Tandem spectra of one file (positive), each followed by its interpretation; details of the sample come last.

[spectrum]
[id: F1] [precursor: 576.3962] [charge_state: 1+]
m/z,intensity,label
59.050,204,C3H7O+
73.911,75,
87.044,115,C4H7O2+
89.060,1000,C4H9O2+
90.977,96,
103.076,118,C5H11O2+
133.086,524,C6H13O3+
135.175,74,
147.102,122,C7H15O3+
172.097,75,C8H14NO3+
177.113,115,C8H17O4+
258.947,93,
407.659,72,
432.422,85,
Call: C26H58NO12+; most likely C26H54O12 as [M+NH4]+. No structure assigned. Eluted at 194 s.
Ranked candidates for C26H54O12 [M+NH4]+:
0.21 COCCOCCOCCOCCOCCOCCOCCOCCOCCOCCOCCOC(C)C
0.09 CCCOCCOCCOCCOCCOCCOCCOCCOCCOCCOCCOCCOC
0.04 CCCOCCOCCOCCOCC(COCCOCCOCCOC)OCCOCCOCCOC
0.66 something else

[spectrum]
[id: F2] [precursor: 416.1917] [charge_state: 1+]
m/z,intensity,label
119.086,39,
141.019,36,
159.117,1000,C12H15+
160.120,123,
171.117,25,
199.112,75,C14H15O+
201.128,31,
205.123,42,C13H17O2+
227.107,37,
253.122,35,
281.116,44,
299.128,27,
363.144,258,C19H23O7+ (loss of 2 H2O + NH3)
364.147,55,
Call: C19H30NO9+; most likely C19H26O9 as [M+NH4]+. No structure assigned. Eluted at 178 s.

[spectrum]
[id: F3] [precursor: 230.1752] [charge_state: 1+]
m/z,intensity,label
91.891,60,
95.086,95,C7H11+
109.101,62,C8H13+
111.081,61,C7H11O+
119.086,77,C9H11+
121.101,243,C9H13+
122.105,71,
135.117,75,C10H15+ (loss of C2H9NO3)
137.096,267,C9H13O+ (loss of C3H11NO2)
149.132,208,C11H17+ (loss of CH7NO3)
177.128,328,C12H17O+ (loss of 2 H2O + NH3)
195.138,1000,C12H19O2+ (loss of H2O + NH3)
196.142,135,
213.149,145,C12H21O3+ (loss of NH3)
Call: C12H24NO3+; most likely C12H20O3 as [M+NH4]+. No structure assigned. Likely class: Lactones. Eluted at 216 s.

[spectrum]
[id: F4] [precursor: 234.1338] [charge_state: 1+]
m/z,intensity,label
83.049,33,
89.060,45,C4H9O2+
101.060,42,C5H9O2+
111.044,222,C6H7O2+
129.055,52,C6H9O3+
155.070,321,C8H11O3+ (loss of C2H9NO2)
156.074,27,
173.081,432,C8H13O4+ (loss of C2H7NO)
174.084,40,
199.097,77,C10H15O4+ (loss of H2O + NH3)
217.107,1000,C10H17O5+ (loss of NH3)
218.111,120,
Call: The ion is C10H20NO5+. Eluted at 164 s.

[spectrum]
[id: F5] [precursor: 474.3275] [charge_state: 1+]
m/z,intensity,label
51.897,49,
59.050,289,C3H7O+
79.013,51,
87.044,85,C4H7O2+
89.060,1000,C4H9O2+
91.071,66,
101.060,89,C5H9O2+
103.075,106,C5H11O2+
133.086,405,C6H13O3+
147.102,111,C7H15O3+
166.865,60,
280.720,62,
305.196,61,
313.932,67,
Call: C21H48NO10+; most likely C21H44O10 as [M+NH4]+. No structure assigned. Eluted at 178 s.
Ranked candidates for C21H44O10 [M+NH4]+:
0.12 CCOCCOCCOCCOCCOCCOCCOCCOCCOCCOC
0.88 something else

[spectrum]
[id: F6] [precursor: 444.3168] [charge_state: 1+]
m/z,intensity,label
59.050,635,C3H7O+
87.044,84,C4H7O2+
89.060,1000,C4H9O2+
90.063,56,
103.075,303,C5H11O2+
131.087,58,
133.086,360,C6H13O3+
147.102,210,C7H15O3+
191.129,112,C9H19O4+
192.903,58,
218.189,60,
347.710,56,
360.853,57,
409.869,58,
Call: C20H46NO9+; most likely C20H42O9 as [M+NH4]+. No structure assigned. Eluted at 185 s.

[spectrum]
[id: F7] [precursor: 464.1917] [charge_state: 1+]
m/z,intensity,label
84.081,29,
86.097,36,
112.076,37,
137.060,136,C8H9O2+
175.075,31,
203.071,848,C12H11O3+
204.074,119,
288.159,1000,C17H22NO3+
289.163,200,
464.192,76,C23H30NO9+ precursor
Call: C23H30NO9+; most likely C23H29NO9 as [M+H]+. No structure assigned. Eluted at 201 s.
Ranked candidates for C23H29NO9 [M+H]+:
0.21 COc1cc(C=CC=CC(=O)N2CCCCC2)ccc1OC1OC(C(=O)O)C(O)C(O)C1O (in silico)
0.03 COc1ccc(C=CC=CC(=O)N2CCCCC2)cc1OC1OC(C(=O)O)C(O)C(O)C1O (in silico)
0.76 something else

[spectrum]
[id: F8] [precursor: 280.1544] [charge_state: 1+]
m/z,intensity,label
60.081,118,C3H10N+
82.945,88,
84.960,36,
85.029,1000,C4H5O2+
90.977,42,
101.107,34,
144.102,35,
149.941,29,
155.870,27,
216.951,81,
221.081,88,C12H13O4+ (loss of C3H9N)
234.961,45,
280.154,423,C15H22NO4+ precursor
Call: The ion is C15H22NO4+. Eluted at 141 s.

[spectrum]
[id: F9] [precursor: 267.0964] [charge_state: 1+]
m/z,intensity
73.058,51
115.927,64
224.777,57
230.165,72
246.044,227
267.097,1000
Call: Unknown. Eluted at 210 s.

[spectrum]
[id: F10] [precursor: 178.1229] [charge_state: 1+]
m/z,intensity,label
57.895,40,
58.066,180,C3H8N+
79.910,47,
88.022,109,
91.054,126,C7H7+ (loss of C4H9NO)
91.892,92,
92.110,46,
102.948,65,
115.979,59,
119.049,503,C8H7O+ (loss of C3H9N)
121.065,53,C8H9O+ (loss of C3H7N)
124.123,57,
131.974,114,
178.123,1000,C11H16NO+ precursor
Call: The ion is C11H16NO+. Eluted at 150 s.
Ranked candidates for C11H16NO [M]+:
0.19 (2-formylphenyl)methyl-trimethylazanium, C[N+](C)(C)Cc1ccccc1C=O
0.09 [(E)-2-(4-hydroxyphenyl)ethenyl]-trimethylazanium, C[N+](C)(C)C=Cc1ccc(O)cc1
0.05 (3-formylphenyl)methyl-trimethylazanium, C[N+](C)(C)Cc1cccc(C=O)c1
0.04 trimethyl(phenacyl)azanium, C[N+](C)(C)CC(=O)c1ccccc1
0.63 something else

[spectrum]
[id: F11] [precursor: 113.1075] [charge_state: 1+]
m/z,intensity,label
58.066,175,C3H8N+ (loss of C3H5N)
62.024,85,
68.050,117,C4H6N+ (loss of C2H7N)
69.045,120,C3H5N2+ (loss of C3H8)
70.065,788,C4H8N+ (loss of C2H5N)
71.029,876,
72.081,394,C4H10N+ (loss of C2H3N)
72.937,356,
79.054,117,
80.035,95,
85.076,298,C4H9N2+ (loss of C2H4)
90.948,132,
96.081,1000,C6H10N+ (loss of NH3)
113.107,482,C6H13N2+ precursor
Call: The ion is C6H13N2+. Eluted at 187 s.

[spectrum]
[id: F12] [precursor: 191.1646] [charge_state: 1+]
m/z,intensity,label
57.070,197,C4H9+
59.050,1000,C3H7O+
60.053,38,
82.014,38,
86.993,33,
100.024,72,
110.009,151,
117.055,30,
119.049,54,
128.019,802,
129.020,51,
133.065,73,
146.030,59,
151.035,33,
Call: C10H23O3+; most likely C10H22O3 as [M+H]+. No structure assigned. Eluted at 220 s.
Ranked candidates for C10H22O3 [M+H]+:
0.27 1-(1-butoxypropan-2-yloxy)propan-2-ol, CCCCOCC(C)OCC(C)O
0.05 2-(2-butoxypropoxy)propan-1-ol, CCCCOC(C)COC(C)CO
0.03 3-(3-butoxypropoxy)propan-1-ol, CCCCOCCCOCCCO (in silico)
0.03 1-(2-butoxypropoxy)propan-2-ol, CCCCOC(C)COCC(C)O
0.62 something else

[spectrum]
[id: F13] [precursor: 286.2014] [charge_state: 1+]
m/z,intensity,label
60.081,101,C3H10N+
85.029,1000,C4H5O2+
86.032,41,
97.101,49,C7H13+
144.102,23,
227.128,109,C12H19O4+ (loss of C3H9N)
286.201,396,C15H28NO4+ precursor
Call: The ion is C15H28NO4+. Eluted at 188 s.

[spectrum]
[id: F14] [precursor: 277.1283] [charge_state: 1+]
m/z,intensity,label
80.948,102,
105.018,62,C3H5O4+
115.039,38,C5H7O3+
129.018,94,C5H5O4+
133.050,158,C5H9O4+
139.003,21,
157.013,21,
157.050,1000,C7H9O4+
158.053,72,
203.092,39,C9H15O5+ (loss of C3H6O2)
Call: Level 2: Triethyl citrate | C12H20O7 | [M+H]+ | C(=O)(OCC)C(O)(CC(=O)OCC)CC(=O)OCC. Eluted at 219 s.

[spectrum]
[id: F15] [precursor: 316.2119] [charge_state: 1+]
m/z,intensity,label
62.060,53,C2H8NO+
81.070,48,C6H9+
84.081,20,
102.091,1000,C5H12NO+
103.095,51,
115.039,43,C5H7O3+
123.117,210,C9H15+
128.107,32,
316.212,390,C16H30NO5+ precursor
Call: C16H30NO5+; most likely C16H29NO5 as [M+H]+. No structure assigned. Eluted at 129 s.
Ranked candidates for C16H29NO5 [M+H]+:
0.11 COC(=O)CCC(=O)OCCN1C(C)(C)CC(O)CC1(C)C
0.03 CC1(C)CC(OC(=O)CCCC(=O)O)CC(C)(C)N1CCO (in silico)
0.03 COC(=O)CCC(=O)OC1CC(C)(C)N(CCO)C(C)(C)C1 (in silico)
0.83 something else

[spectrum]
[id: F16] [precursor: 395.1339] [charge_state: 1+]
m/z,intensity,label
63.933,23,
87.867,30,
117.070,63,C9H9+
141.019,73,C6H5O4+
145.101,136,C11H13+
173.096,39,
191.107,1000,C12H15O2+
192.111,107,
219.102,38,
276.896,29,
323.166,29,
338.400,32,
340.213,29,
357.265,33,
Call: The ion is C19H23O9+. Eluted at 184 s.
Ranked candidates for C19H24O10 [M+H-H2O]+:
0.30 CC(Cc1ccc(C(C)C(=O)OC2OC(C(=O)O)C(O)C(O)C2O)cc1)C(=O)O
0.70 something else

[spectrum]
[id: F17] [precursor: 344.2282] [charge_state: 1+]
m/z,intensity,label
87.044,28,
89.060,1000,C4H9O2+ (*CCOCCO)
90.063,31,
133.086,642,C6H13O3+ (*CCOCCOCCO)
134.089,28,
177.112,123,C8H17O4+ (*CCOCCOCCOCCO)
239.149,32,
327.201,205,C14H31O8+ (loss of NH3)
328.205,30,
Call: Best structure, with high confidence: heptaethylene glycol, OCCOCCOCCOCCOCCOCCOCCO (C14H30O8, [M+NH4]+). Eluted at 133 s.
Ranked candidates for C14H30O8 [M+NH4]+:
0.96 heptaethylene glycol, OCCOCCOCCOCCOCCOCCOCCO
0.04 something else

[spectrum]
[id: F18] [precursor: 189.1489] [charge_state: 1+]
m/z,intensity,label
67.055,142,C5H7+
69.070,118,C5H9+
71.049,1000,C4H7O+
72.053,91,
85.065,224,C5H9O+
88.953,151,
93.070,189,C7H9+ (loss of C3H12O3)
107.086,167,C8H11+ (loss of C2H10O3)
111.081,309,C7H11O+ (loss of C3H10O2)
125.096,281,C8H13O+ (loss of C2H8O2)
153.091,168,
153.128,83,C10H17O+ (loss of 2 H2O)
154.094,96,
171.138,424,C10H19O2+ (loss of H2O)
Call: C10H21O3+; most likely C10H20O3 as [M+H]+. No structure assigned. Eluted at 148 s.
Ranked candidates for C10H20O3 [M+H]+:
0.06 10-Hydroxydecanoic acid, O=C(O)CCCCCCCCCO
0.04 2,6-Dimethyl-7-octene-2,3,6-triol, C=CC(C)(O)CCC(O)C(C)(C)O
0.90 something else

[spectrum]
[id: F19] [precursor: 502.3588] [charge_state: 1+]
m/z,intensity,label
59.050,957,C3H7O+
80.948,76,
87.044,134,C4H7O2+
87.081,89,C5H11O+
89.060,1000,C4H9O2+
90.063,76,
90.977,83,
101.060,167,C5H9O2+
103.075,408,C5H11O2+
133.086,310,C6H13O3+
147.102,390,C7H15O3+
161.117,121,C8H17O3+
321.224,80,
420.885,83,
Call: C23H52NO10+; most likely C23H48O10 as [M+NH4]+. No structure assigned. Eluted at 198 s.
Ranked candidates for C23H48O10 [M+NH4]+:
0.20 CCCCOCCOCCOCCOCCOCCOCCOCCOCCOCCOC
0.80 something else

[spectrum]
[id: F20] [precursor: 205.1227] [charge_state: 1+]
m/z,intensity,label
55.055,32,
91.054,50,C7H7+ benzyl/tropylium
105.070,45,C8H9+
107.049,358,C7H7O+ (loss of C6H10O)
117.070,195,C9H9+ (loss of C4H8O2)
119.086,84,C9H11+ (loss of C4H6O2)
131.086,44,C10H11+ (loss of C3H6O2)
159.117,685,C12H15+ (loss of CH2O2)
160.120,86,
163.075,1000,C10H11O2+ (loss of C3H6)
164.079,112,
177.091,85,C11H13O2+ (loss of C2H4)
205.123,114,C13H17O2+ precursor
Call: Best structure, with high confidence: 2-Hydroxyibuprofen, CC(C(=O)O)c1ccc(CC(C)(C)O)cc1 (C13H18O3, [M+H-H2O]+). Eluted at 203 s.
Ranked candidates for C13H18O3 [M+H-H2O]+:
0.93 2-Hydroxyibuprofen, CC(C(=O)O)c1ccc(CC(C)(C)O)cc1
0.03 1-Hydroxyibuprofen, CC(C(=O)O)c1ccc(C(O)C(C)C)cc1
0.04 something else

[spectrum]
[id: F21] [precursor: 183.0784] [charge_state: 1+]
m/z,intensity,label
98.984,1000,H4O4P+ (loss of C6H12)
113.964,47,
127.016,420,C2H8O4P+ (loss of C4H8)
155.047,129,C4H12O4P+ (loss of C2H4)
Call: Best structure, with high confidence: Triethyl phosphate, CCOP(=O)(OCC)OCC (C6H15O4P, [M+H]+). Likely class: Organic phosphoric acids and derivatives. Eluted at 183 s.
Ranked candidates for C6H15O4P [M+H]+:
0.98 Triethyl phosphate, CCOP(=O)(OCC)OCC
0.02 something else

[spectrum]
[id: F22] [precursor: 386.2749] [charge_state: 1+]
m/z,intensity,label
59.050,478,C3H7O+
87.044,126,C4H7O2+
89.060,1000,C4H9O2+
101.060,113,C5H9O2+
103.076,315,C5H11O2+
126.128,63,
133.086,575,C6H13O3+
147.102,271,C7H15O3+
161.117,63,C8H17O3+
191.128,75,C9H19O4+
205.144,82,C10H21O4+
250.045,60,
293.196,70,C14H29O6+ (loss of C3H11NO2)
369.249,145,C17H37O8+ (loss of NH3)
Call: C17H40NO8+; most likely C17H36O8 as [M+NH4]+. No structure assigned. Likely class: Organooxygen compounds. Eluted at 170 s.

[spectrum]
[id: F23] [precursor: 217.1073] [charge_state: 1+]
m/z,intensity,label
55.055,91,C4H7+
83.049,163,C5H7O+
89.060,146,C4H9O2+
101.060,144,C5H9O2+
111.044,710,C6H7O2+
112.048,47,
127.076,47,C7H11O2+ (loss of C3H6O3)
129.055,190,C6H9O3+ (loss of C4H8O2)
155.070,1000,C8H11O3+ (loss of C2H6O2)
156.074,94,
173.081,945,C8H13O4+ (loss of C2H4O)
174.084,82,
199.097,91,C10H15O4+ (loss of H2O)
217.107,711,C10H17O5+ precursor
Call: The ion is C10H17O5+. Eluted at 164 s.

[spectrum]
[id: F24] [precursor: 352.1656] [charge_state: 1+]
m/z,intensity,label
80.948,53,
90.977,97,
120.081,1000,C8H10N+ phenylalanine immonium
121.084,73,
146.060,44,C9H8NO+
167.122,29,
175.087,56,C10H11N2O+
183.815,31,
188.071,450,C11H10NO2+ (*C(Cc1c[nH]c2ccccc12)C(=O)O)
189.075,49,
205.097,254,C11H13N2O2+ (*NC(Cc1c[nH]c2ccccc12)C(=O)O)
209.815,29,
352.166,65,C20H22N3O3+ precursor
Call: C20H21N3O3, seen as [M+H]+. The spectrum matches H-phe-trp-oh, NC(Cc1ccccc1)C(=O)NC(Cc1c[nH]c2ccccc12)C(=O)O (MSI level 2). Eluted at 173 s.

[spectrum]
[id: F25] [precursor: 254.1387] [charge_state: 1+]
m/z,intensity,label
89.013,22,
145.101,164,C11H13+
158.048,23,
159.141,24,
163.075,221,C10H11O2+ (loss of C3H9NO2)
164.079,30,
167.086,80,
173.096,78,C12H13O+ (loss of CH7NO3)
191.107,1000,C12H15O2+ (loss of CH5NO2)
192.110,147,
197.067,26,
219.102,948,C13H15O3+ (loss of H2O + NH3)
220.105,86,
254.139,632,C13H20NO4+ precursor
Call: Best structure, with high confidence: Ibuprofen carboxy acid, CC(Cc1ccc(C(C)C(=O)O)cc1)C(=O)O (C13H16O4, [M+NH4]+). Eluted at 210 s.
Ranked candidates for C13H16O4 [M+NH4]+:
0.92 Ibuprofen carboxy acid, CC(Cc1ccc(C(C)C(=O)O)cc1)C(=O)O
0.08 something else

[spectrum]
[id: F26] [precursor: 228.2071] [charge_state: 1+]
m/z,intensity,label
57.070,25,
72.081,1000,C4H10N+
73.084,44,
90.977,26,
105.034,58,C7H5O+
149.060,154,
156.138,420,C9H18NO+ (loss of C3H8N2)
157.142,38,
183.150,457,C10H19N2O+ (loss of C2H7N)
184.153,50,
Call: The ion is C12H26N3O+. Eluted at 192 s.

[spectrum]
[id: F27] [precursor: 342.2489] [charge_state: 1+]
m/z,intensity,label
59.050,745,C3H7O+
87.044,70,C4H7O2+
89.060,1000,C4H9O2+
90.977,93,
101.060,107,C5H9O2+
103.075,461,C5H11O2+
121.870,63,
128.081,59,
133.086,278,C6H13O3+
147.102,361,C7H15O3+
161.117,81,C8H17O3+
191.128,119,
223.154,77,C10H23O5+
325.223,238,C15H33O7+ (loss of NH3)
Call: C15H36NO7+; most likely C15H32O7 as [M+NH4]+. No structure assigned. Likely class: Organooxygen compounds. Eluted at 164 s.
Ranked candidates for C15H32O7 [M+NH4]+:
0.11 CCOCCOCCOCCOCCOCCOCCOC
0.08 COCCOCCCOCCOCCOCCOCCOC (in silico)
0.03 OCCCOCCCOCCCOCCOCCOCCO (in silico)
0.78 something else

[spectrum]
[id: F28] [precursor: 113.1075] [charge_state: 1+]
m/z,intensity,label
58.066,119,C3H8N+ (loss of C3H5N)
62.024,73,
68.050,88,C4H6N+ (loss of C2H7N)
69.045,129,C3H5N2+ (loss of C3H8)
70.065,1000,C4H8N+ (loss of C2H5N)
71.029,668,
72.081,351,C4H10N+ (loss of C2H3N)
72.937,155,
79.054,98,
80.035,162,
85.076,259,C4H9N2+ (loss of C2H4)
96.081,998,C6H10N+ (loss of NH3)
97.084,87,
113.107,521,C6H13N2+ precursor
Call: The ion is C6H13N2+. Eluted at 221 s.

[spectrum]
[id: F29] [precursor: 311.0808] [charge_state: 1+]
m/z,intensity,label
92.049,221,C6H6N+
108.044,396,C6H6NO+
154.061,33,C6H8N3O2+
155.069,57,
156.012,741,C6H6NO2S+
156.077,858,C6H10N3O2+
157.015,48,
157.080,51,
173.059,29,
218.023,132,C6H8N3O4S+ (loss of C6H7N)
230.080,37,
245.103,206,C12H13N4O2+ (loss of H2O2S)
246.107,31,
311.081,1000,C12H15N4O4S+ precursor
Call: Neutral formula C12H14N4O4S ([M+H]+); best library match Sulfadimethoxine, SMILES COc1cc(NS(=O)(=O)c2ccc(N)cc2)nc(OC)n1. Could also be Sulfadoxine (COc1ncnc(NS(=O)(=O)c2ccc(N)cc2)c1OC). Eluted at 205 s.

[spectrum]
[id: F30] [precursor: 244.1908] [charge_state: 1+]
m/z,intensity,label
81.070,107,C6H9+
83.086,95,C6H11+
95.086,80,C7H11+
97.101,57,C7H13+
107.086,62,C8H11+
121.101,65,C9H13+
163.148,166,C12H19+ (loss of CH7NO3)
173.133,52,C13H17+ (loss of H9NO3)
180.175,292,C12H22N+ (loss of CH2O2 + H2O)
181.159,55,C12H21O+ (loss of CH5NO2)
198.186,52,C12H24NO+ (loss of CH2O2)
208.170,128,C13H22NO+ (loss of 2 H2O)
226.180,1000,C13H24NO2+ (loss of H2O)
227.184,137,
Call: C13H26NO3+; most likely C13H25NO3 as [M+H]+. No structure assigned. Eluted at 229 s.
Ranked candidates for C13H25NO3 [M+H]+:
0.21 13-amino-13-oxotridecanoic acid, NC(=O)CCCCCCCCCCCC(=O)O (in silico)
0.79 something else

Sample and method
Species: Homo sapiens
Acquired on: Q Exactive
Study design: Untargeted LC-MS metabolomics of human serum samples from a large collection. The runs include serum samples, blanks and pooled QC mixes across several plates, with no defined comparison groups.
Material: serum
Project: U19 T1000 Serum Untargeted Metabolomics
